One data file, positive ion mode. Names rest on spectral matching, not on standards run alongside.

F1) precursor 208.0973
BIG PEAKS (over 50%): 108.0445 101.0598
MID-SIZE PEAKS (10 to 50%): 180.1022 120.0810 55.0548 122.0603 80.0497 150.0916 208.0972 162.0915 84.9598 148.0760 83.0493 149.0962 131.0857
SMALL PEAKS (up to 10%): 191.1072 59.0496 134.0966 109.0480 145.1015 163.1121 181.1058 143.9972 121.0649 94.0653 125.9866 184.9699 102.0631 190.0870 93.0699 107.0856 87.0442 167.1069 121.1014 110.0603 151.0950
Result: Ion formula C11H14NO3+; adduct and structure open. RT = 2.5 min.
Peak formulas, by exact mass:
- 208.0972 = precursor
- 180.1022 = C10H14NO2+ loss of CO
- 162.0915 = C10H12NO+ loss of CH2O2
- 150.0916 = C9H12NO+ loss of C2H2O2
- 149.0962 = C10H13O+ loss of CHNO2
- 148.0760 = C9H10NO+ loss of C2H4O2
- 134.0966 = C9H12N+ loss of C2H2O3
- 131.0857 = C10H11+ loss of CH3NO3
- 122.0603 = C7H8NO+ loss of C4H6O2
- 121.0649 = C8H9O+ loss of C3H5NO2
- 120.0810 = C8H10N+ loss of C3H4O3
- 108.0445 = C6H6NO+
- 101.0598 = C5H9O2+
- 94.0653 = C6H8N+
- 83.0493 = C5H7O+
- 80.0497 = C5H6N+
- 59.0496 = C3H7O+
- 55.0548 = C4H7+

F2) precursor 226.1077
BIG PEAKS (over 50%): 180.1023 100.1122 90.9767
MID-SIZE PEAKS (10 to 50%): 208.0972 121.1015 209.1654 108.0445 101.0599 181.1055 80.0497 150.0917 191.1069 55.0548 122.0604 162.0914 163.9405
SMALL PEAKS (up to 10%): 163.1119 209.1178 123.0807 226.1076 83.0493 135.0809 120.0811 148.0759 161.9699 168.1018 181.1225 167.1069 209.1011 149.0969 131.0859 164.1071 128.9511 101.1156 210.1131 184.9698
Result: Ion C11H16NO4+, likely [M+H]+ of C11H15NO4; structure open. RT = 2.6 min.
Ranked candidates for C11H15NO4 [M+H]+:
- CC(C)C(C(=O)O)n1c(C=O)ccc1CO (in silico): 0.14
- 5-[2-formyl-5-(hydroxymethyl)pyrrol-1-yl]pentanoic acid, O=Cc1ccc(CO)n1CCCCC(=O)O (in silico): 0.04
- none of these: 0.82
Peak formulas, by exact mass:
- 226.1076 = precursor
- 208.0972 = C11H14NO3+ loss of H2O
- 180.1023 = C10H14NO2+ loss of CH2O2
- 168.1018 = C9H14NO2+ loss of C2H2O2
- 167.1069 = C10H15O2+ loss of CHNO2
- 164.1071 = C10H14NO+ loss of CH2O3
- 162.0914 = C10H12NO+ loss of CH2O2 + H2O
- 150.0917 = C9H12NO+ loss of C2H4O3
- 149.0969 = C10H13O+ loss of CH3NO3
- 148.0759 = C9H10NO+ loss of C2H6O3
- 135.0809 = C9H11O+ loss of C2H5NO3
- 131.0859 = C10H11+ loss of CH5NO4
- 123.0807 = C8H11O+
- 122.0604 = C7H8NO+
- 121.1015 = C9H13+
- 120.0811 = C8H10N+
- 108.0445 = C6H6NO+
- 101.0599 = C5H9O2+
- 83.0493 = C5H7O+
- 80.0497 = C5H6N+
- 55.0548 = C4H7+

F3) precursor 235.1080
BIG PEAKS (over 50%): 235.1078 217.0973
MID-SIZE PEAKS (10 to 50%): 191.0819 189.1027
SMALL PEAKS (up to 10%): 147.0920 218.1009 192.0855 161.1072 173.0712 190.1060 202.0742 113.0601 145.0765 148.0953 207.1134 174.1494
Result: Ion formula C12H15N2O3+; adduct and structure open. RT = 2.7 min.
Peak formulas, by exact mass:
- 235.1078 = precursor
- 217.0973 = C12H13N2O2+ loss of H2O
- 191.0819 = C10H11N2O2+ loss of C2H4O
- 189.1027 = C11H13N2O+ loss of CH2O2
- 161.1072 = C10H13N2+ loss of C2H2O3
- 147.0920 = C9H11N2+ loss of C3H4O3

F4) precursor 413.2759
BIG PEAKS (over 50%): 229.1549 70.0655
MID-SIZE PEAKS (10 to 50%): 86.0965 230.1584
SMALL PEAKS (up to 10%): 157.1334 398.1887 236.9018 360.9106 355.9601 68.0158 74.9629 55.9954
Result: Ion C20H37N4O5+, likely [M+H]+ of C20H36N4O5; structure open. RT = 2.8 min.
Peak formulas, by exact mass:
- 229.1549 = C11H21N2O3+
- 157.1334 = C8H17N2O+
- 86.0965 = C5H12N+
- 70.0655 = C4H8N+

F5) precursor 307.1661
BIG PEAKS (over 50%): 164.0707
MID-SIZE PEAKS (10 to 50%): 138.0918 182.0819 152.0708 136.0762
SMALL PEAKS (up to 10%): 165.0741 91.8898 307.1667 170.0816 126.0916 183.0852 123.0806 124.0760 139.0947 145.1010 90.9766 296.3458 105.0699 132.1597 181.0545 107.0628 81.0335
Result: Ion formula C16H23N2O4+; adduct and structure open. RT = 2.8 min.
Peak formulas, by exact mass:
- 307.1667 = precursor
- 182.0819 = C9H12NO3+
- 170.0816 = C8H12NO3+
- 164.0707 = C9H10NO2+
- 152.0708 = C8H10NO2+
- 138.0918 = C8H12NO+
- 136.0762 = C8H10NO+
- 126.0916 = C7H12NO+
- 123.0806 = C8H11O+

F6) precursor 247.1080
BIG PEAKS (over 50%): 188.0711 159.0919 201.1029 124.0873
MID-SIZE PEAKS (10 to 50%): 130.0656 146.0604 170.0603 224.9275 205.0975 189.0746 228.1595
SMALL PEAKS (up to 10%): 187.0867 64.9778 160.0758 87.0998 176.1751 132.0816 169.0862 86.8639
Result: Level 3: C13H14N2O3 | [M+H]+ | N-Acetyltryptophan or isomer | CC(=O)NC(Cc1c[nH]c2ccccc12)C(=O)O. RT = 2.8 min.
Peak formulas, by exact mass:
- 205.0975 = C11H13N2O2+ loss of C2H2O
- 201.1029 = C12H13N2O+ loss of CH2O2
- 188.0711 = C11H10NO2+ loss of C2H5NO
- 187.0867 = C11H11N2O+ loss of C2H4O2
- 170.0603 = C11H8NO+ loss of C2H7NO2
- 160.0758 = C10H10NO+ loss of C3H5NO2
- 159.0919 = C10H11N2+ loss of C3H4O3
- 146.0604 = C9H8NO+
- 132.0816 = C9H10N+
- 130.0656 = C9H8N+

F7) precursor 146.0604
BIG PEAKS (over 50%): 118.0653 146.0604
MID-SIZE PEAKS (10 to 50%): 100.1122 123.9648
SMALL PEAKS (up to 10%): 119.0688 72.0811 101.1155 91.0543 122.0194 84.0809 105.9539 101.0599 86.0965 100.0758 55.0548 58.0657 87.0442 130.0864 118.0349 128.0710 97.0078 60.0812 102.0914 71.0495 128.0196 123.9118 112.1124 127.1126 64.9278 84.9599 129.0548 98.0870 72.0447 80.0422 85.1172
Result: Ion formula C9H8NO+; adduct and structure open. RT = 2.9 min.
Peak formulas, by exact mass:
- 146.0604 = precursor
- 118.0653 = C8H8N+ loss of CO
- 91.0543 = C7H7+ loss of C2HNO

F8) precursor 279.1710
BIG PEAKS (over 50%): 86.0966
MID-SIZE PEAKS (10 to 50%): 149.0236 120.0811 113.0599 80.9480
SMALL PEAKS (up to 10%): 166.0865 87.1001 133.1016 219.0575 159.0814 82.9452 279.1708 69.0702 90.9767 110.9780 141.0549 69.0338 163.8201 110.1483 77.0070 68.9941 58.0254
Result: Ion C15H23N2O3+, likely [M+H]+ of C15H22N2O3; structure open. Likely class: Carboxylic acids and derivatives. RT = 2.9 min.
Ranked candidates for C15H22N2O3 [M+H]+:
- H-Leu-Phe-OH, CC(C)CC(N)C(=O)NC(Cc1ccccc1)C(=O)O: 0.20
- H-Ile-Phe, CCC(C)C(N)C(=O)NC(Cc1ccccc1)C(=O)O: 0.12
- none of these: 0.68
Peak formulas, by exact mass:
- 279.1708 = precursor
- 166.0865 = C9H12NO2+
- 159.0814 = C11H11O+
- 149.0236 = C8H5O3+
- 133.1016 = C10H13+
- 120.0811 = C8H10N+
- 113.0599 = C6H9O2+
- 86.0966 = C5H12N+

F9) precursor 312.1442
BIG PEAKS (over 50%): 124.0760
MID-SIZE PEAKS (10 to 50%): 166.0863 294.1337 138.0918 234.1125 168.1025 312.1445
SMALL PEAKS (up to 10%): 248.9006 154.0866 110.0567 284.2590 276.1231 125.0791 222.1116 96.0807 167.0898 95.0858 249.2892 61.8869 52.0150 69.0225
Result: Ion formula C15H22NO6+; adduct and structure open. RT = 3.0 min.
Peak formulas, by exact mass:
- 312.1445 = precursor
- 294.1337 = C15H20NO5+ loss of H2O
- 276.1231 = C15H18NO4+ loss of 2 H2O
- 234.1125 = C13H16NO3+ loss of C2H6O3
- 168.1025 = C9H14NO2+
- 166.0863 = C9H12NO2+
- 154.0866 = C8H12NO2+
- 138.0918 = C8H12NO+
- 124.0760 = C7H10NO+
- 96.0807 = C6H10N+
- 95.0858 = C7H11+

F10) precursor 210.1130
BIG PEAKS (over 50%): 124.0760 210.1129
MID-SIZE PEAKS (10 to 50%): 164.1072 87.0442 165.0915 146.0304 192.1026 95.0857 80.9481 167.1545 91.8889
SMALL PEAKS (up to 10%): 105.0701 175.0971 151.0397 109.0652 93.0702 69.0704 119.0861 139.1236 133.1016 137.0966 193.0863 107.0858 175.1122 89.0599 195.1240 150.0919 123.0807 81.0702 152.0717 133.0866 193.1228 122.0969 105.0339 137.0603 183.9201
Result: Ion C11H16NO3+, likely [M+H]+ of C11H15NO3; structure open. RT = 3.0 min.
Peak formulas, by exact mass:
- 210.1129 = precursor
- 193.0863 = C11H13O3+ loss of NH3
- 192.1026 = C11H14NO2+ loss of H2O
- 165.0915 = C10H13O2+ loss of CH3NO
- 164.1072 = C10H14NO+ loss of CH2O2
- 152.0717 = C8H10NO2+ loss of C3H6O
- 151.0397 = C8H7O3+ loss of C3H9N
- 150.0919 = C9H12NO+ loss of C2H4O2
- 137.0966 = C9H13O+ loss of C2H3NO2
- 137.0603 = C8H9O2+ loss of C3H7NO
- 133.1016 = C10H13+ loss of CH3NO3
- 124.0760 = C7H10NO+ loss of C4H6O2
- 123.0807 = C8H11O+ loss of C3H5NO2
- 122.0969 = C8H12N+ loss of C3H4O3
- 119.0861 = C9H11+ loss of C2H5NO3
- 109.0652 = C7H9O+
- 107.0858 = C8H11+
- 105.0701 = C8H9+
- 105.0339 = C7H5O+
- 95.0857 = C7H11+
- 93.0702 = C7H9+
- 87.0442 = C4H7O2+
- 81.0702 = C6H9+
- 69.0704 = C5H9+

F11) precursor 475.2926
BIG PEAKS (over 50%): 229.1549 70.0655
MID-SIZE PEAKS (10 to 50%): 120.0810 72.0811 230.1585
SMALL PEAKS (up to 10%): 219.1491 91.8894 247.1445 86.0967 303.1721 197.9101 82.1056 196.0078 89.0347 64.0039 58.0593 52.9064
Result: Ion C25H39N4O5+, likely [M+H]+ of C25H38N4O5; structure open. RT = 3.0 min.
Ranked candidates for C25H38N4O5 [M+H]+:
- CCC(C)C(NC(=O)C1CCCN1C(=O)C(Cc1ccccc1)NC(=O)C(N)C(C)C)C(=O)O (in silico): 0.08
- CC(C)CC(NC(=O)C1CCCN1C(=O)C(Cc1ccccc1)NC(=O)C(N)C(C)C)C(=O)O (in silico): 0.07
- none of these: 0.85
Peak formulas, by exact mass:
- 247.1445 = C14H19N2O2+
- 229.1549 = C11H21N2O3+
- 219.1491 = C13H19N2O+
- 120.0810 = C8H10N+
- 86.0967 = C5H12N+
- 72.0811 = C4H10N+
- 70.0655 = C4H8N+

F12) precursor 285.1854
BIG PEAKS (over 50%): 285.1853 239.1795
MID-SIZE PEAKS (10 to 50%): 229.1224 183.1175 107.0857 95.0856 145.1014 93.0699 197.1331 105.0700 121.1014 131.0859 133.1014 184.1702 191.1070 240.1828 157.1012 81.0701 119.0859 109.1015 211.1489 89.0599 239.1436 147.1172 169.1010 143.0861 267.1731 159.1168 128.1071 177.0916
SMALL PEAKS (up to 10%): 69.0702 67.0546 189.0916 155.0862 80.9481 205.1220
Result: Ion formula C19H25O2+; adduct and structure open. RT = 3.1 min.
Peak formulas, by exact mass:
- 285.1853 = precursor
- 239.1795 = C18H23+ loss of CH2O2
- 239.1436 = C17H19O+ loss of C2H6O
- 229.1224 = C15H17O2+ loss of C4H8
- 211.1489 = C16H19+ loss of C3H6O2
- 205.1220 = C13H17O2+ loss of C6H8
- 197.1331 = C15H17+ loss of C4H8O2
- 191.1070 = C12H15O2+ loss of C7H10
- 189.0916 = C12H13O2+ loss of C7H12
- 183.1175 = C14H15+
- 177.0916 = C11H13O2+
- 169.1010 = C13H13+
- 159.1168 = C12H15+
- 157.1012 = C12H13+
- 155.0862 = C12H11+
- 147.1172 = C11H15+
- 145.1014 = C11H13+
- 143.0861 = C11H11+
- 133.1014 = C10H13+
- 131.0859 = C10H11+
- 121.1014 = C9H13+
- 119.0859 = C9H11+
- 109.1015 = C8H13+
- 107.0857 = C8H11+
- 105.0700 = C8H9+
- 95.0856 = C7H11+
- 93.0699 = C7H9+
- 81.0701 = C6H9+
- 69.0702 = C5H9+
- 67.0546 = C5H7+

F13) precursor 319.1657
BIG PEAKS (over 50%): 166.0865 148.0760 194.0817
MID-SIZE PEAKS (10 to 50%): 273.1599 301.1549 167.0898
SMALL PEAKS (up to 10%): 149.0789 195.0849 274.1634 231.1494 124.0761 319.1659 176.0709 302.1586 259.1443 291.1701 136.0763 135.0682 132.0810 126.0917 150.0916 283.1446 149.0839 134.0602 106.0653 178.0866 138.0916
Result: Ion formula C17H23N2O4+; adduct and structure open. RT = 3.2 min.
Peak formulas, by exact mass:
- 319.1659 = precursor
- 301.1549 = C17H21N2O3+ loss of H2O
- 273.1599 = C16H21N2O2+ loss of CH2O2
- 231.1494 = C14H19N2O+ loss of C3H4O3
- 194.0817 = C10H12NO3+
- 176.0709 = C10H10NO2+
- 166.0865 = C9H12NO2+
- 148.0760 = C9H10NO+
- 124.0761 = C7H10NO+

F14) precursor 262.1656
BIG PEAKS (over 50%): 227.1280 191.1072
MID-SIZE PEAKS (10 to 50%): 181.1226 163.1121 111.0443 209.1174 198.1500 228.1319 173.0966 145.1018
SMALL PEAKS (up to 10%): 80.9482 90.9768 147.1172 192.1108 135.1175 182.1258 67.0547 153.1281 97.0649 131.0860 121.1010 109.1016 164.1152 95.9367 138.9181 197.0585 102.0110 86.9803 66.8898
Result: Ion C12H24NO5+, likely [M+NH4]+ of C12H20O5; structure open. RT = 3.2 min.
Ranked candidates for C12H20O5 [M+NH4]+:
- 4-Oxododecanedioic acid, O=C(O)CCCCCCCC(=O)CCC(=O)O: 0.30
- 6-Oxododecanedioic acid, O=C(O)CCCCCC(=O)CCCCC(=O)O: 0.04
- none of these: 0.66
Peak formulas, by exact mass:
- 227.1280 = C12H19O4+ loss of H2O + NH3
- 209.1174 = C12H17O3+ loss of 2 H2O + NH3
- 198.1500 = C11H20NO2+ loss of CH2O2 + H2O
- 191.1072 = C12H15O2+ loss of H9NO3
- 181.1226 = C11H17O2+ loss of CH7NO3
- 173.0966 = C12H13O+ loss of H11NO4
- 163.1121 = C11H15O+ loss of CH9NO4
- 153.1281 = C10H17O+
- 147.1172 = C11H15+
- 145.1018 = C11H13+
- 135.1175 = C10H15+
- 131.0860 = C10H11+
- 121.1010 = C9H13+
- 111.0443 = C6H7O2+
- 109.1016 = C8H13+
- 97.0649 = C6H9O+
- 67.0547 = C5H7+

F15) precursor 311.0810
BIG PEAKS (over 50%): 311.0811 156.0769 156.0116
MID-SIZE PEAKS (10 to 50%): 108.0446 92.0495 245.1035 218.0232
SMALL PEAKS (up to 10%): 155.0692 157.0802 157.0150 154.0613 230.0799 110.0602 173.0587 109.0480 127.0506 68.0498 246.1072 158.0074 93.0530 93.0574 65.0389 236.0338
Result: [M+H]+ of Sulfadimethoxine (C12H14N4O4S); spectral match. c1(N)ccc(S(=O)(=O)Nc2cc(OC)nc(OC)n2)cc1 Could also be Sulfadoxine (COc1ncnc(NS(=O)(=O)c2ccc(N)cc2)c1OC). RT = 3.4 min.
Peak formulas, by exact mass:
- 311.0811 = precursor
- 245.1035 = C12H13N4O2+ loss of H2O2S
- 218.0232 = C6H8N3O4S+ loss of C6H7N
- 156.0769 = C6H10N3O2+
- 156.0116 = C6H6NO2S+
- 154.0613 = C6H8N3O2+
- 127.0506 = C5H7N2O2+
- 110.0602 = C6H8NO+
- 108.0446 = C6H6NO+
- 92.0495 = C6H6N+
- 65.0389 = C5H5+

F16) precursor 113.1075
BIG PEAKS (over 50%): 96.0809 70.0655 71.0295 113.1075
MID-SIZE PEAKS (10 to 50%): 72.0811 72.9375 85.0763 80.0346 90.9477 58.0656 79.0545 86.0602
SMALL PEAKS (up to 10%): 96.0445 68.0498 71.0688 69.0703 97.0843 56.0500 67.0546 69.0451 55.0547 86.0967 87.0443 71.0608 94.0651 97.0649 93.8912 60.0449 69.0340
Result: Ion formula C6H13N2+; adduct and structure open. RT = 3.4 min.
Peak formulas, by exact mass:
- 113.1075 = precursor
- 96.0809 = C6H10N+ loss of NH3
- 85.0763 = C4H9N2+ loss of C2H4
- 72.0811 = C4H10N+ loss of C2H3N
- 70.0655 = C4H8N+ loss of C2H5N
- 69.0703 = C5H9+ loss of CH4N2
- 69.0451 = C3H5N2+ loss of C3H8
- 68.0498 = C4H6N+ loss of C2H7N
- 67.0546 = C5H7+ loss of CH6N2
- 58.0656 = C3H8N+ loss of C3H5N
- 56.0500 = C3H6N+ loss of C3H7N

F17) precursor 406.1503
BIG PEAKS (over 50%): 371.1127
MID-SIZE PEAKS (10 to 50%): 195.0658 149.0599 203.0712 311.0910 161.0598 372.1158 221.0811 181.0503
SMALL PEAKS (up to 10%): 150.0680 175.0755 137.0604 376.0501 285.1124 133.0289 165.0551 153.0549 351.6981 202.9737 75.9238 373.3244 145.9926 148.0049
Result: Ion C20H24NO8+, likely [M+NH4]+ of C20H20O8; structure open. RT = 3.4 min.
Peak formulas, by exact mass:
- 371.1127 = C20H19O7+ loss of H2O + NH3
- 285.1124 = C17H17O4+
- 221.0811 = C12H13O4+
- 203.0712 = C12H11O3+
- 195.0658 = C10H11O4+
- 181.0503 = C9H9O4+
- 175.0755 = C11H11O2+
- 165.0551 = C9H9O3+
- 161.0598 = C10H9O2+
- 153.0549 = C8H9O3+
- 149.0599 = C9H9O2+
- 137.0604 = C8H9O2+
- 133.0289 = C8H5O2+

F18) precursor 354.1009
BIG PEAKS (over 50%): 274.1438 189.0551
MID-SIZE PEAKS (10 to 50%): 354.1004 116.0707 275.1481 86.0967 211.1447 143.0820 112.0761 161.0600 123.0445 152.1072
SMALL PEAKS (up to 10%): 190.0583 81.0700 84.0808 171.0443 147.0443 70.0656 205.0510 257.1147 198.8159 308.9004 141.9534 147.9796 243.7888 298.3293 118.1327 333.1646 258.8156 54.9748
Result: Ion C16H20NO6S+, likely [M+H]+ of C16H19NO6S; structure open. RT = 3.5 min.
Ranked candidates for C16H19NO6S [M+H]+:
- O=C(C=CC=Cc1ccc(OS(=O)(=O)O)c(O)c1)N1CCCCC1 (in silico): 0.06
- O=C(C=CC=Cc1ccc(O)c(OS(=O)(=O)O)c1)N1CCCCC1 (in silico): 0.05
- none of these: 0.89
Peak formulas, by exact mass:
- 354.1004 = precursor
- 274.1438 = C16H20NO3+ loss of SO3
- 189.0551 = C11H9O3+
- 171.0443 = C11H7O2+
- 161.0600 = C10H9O2+
- 152.1072 = C9H14NO+
- 147.0443 = C9H7O2+
- 123.0445 = C7H7O2+
- 116.0707 = C5H10NO2+
- 112.0761 = C6H10NO+
- 86.0967 = C5H12N+
- 84.0808 = C5H10N+
- 81.0700 = C6H9+
- 70.0656 = C4H8N+

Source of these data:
Organism: Homo sapiens
Acquired on: Q Exactive
Preparation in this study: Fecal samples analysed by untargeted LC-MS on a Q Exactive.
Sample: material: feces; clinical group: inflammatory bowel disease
Title: IBD Stool Samples Metabolomics
